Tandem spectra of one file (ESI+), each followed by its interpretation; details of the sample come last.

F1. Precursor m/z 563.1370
strong (>30%): 220.071 [C10H13NaO4+•] 365.085 [C15H18NaO9+]
medium (5-30%): 167.071 [C9H11O3+] 181.050 [C9H9O4+] 189.053 [C9H10NaO3+] 205.048 [C9H10NaO4+] 220.038 221.043 221.079 [C10H14NaO4+]
Likely formula C24H28O14 ([M+Na]+, ion C24H28NaO14+). Estimated probability 0.98. tR 8.5 min.
Structure candidates for C24H28O14 [M+Na]+, most likely first: COc1cc(C(=O)OCC2OC(Oc3c(OC)cc(C(=O)O)cc3OC)C(O)C(O)C2O)cc(OC)c1O: 0.45; COc1cc(C(=O)OCC2OC(OC(=O)c3cc(OC)c(O)c(OC)c3)C(O)C(O)C2O)cc(OC)c1O: 0.31; none of these: 0.24

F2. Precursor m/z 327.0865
strong (>30%): 147.044 [C9H7O2+] 175.039 [C10H7O3+] 327.086 [C18H15O6+ (precursor)]
medium (5-30%): 123.044 [C7H7O2+] 163.039 [C9H7O3+] 177.055 [C10H9O3+] 189.055 [C11H9O3+] 205.050 [C11H9O4+] 217.050 [C12H9O4+] 309.075 [C18H13O5+ (loss of H2O)]
weak (<5%): 91.054 176.047
Composition C18H15O6+; not identified further. Likely class: Flavonoids. Estimated probability 1.00. tR 8.5 min.

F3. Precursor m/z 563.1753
strong (>30%): 220.071 [C10H13NaO4+•] 365.085 [C15H18NaO9+]
medium (5-30%): 167.071 [C9H11O3+] 181.049 [C9H9O4+] 189.052 [C9H10NaO3+] 205.047 [C9H10NaO4+] 217.086 [C13H13O3+] 220.035 221.043 [C9H10NaO5+] 221.079 [C10H14NaO4+] 231.102 [C14H15O3+] 533.163 [C24H30NaO12+ (loss of CH2O)]
Likely formula C25H32O13 ([M+Na]+, ion C25H32NaO13+). Likely class: Tannins. Estimated probability 0.93. tR 8.5 min.

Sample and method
Sample origin: Solanum lycopersicum
Acquired on: Q Exactive
Study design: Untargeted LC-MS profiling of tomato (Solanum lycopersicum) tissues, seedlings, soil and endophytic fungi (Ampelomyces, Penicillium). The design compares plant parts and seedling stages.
This injection: material: Seed; extract: methanol-water (1:1); method: Scherzo column, positive ESI, Q Exactive
Study: Tomato Endophyte Positive Mode
Accession: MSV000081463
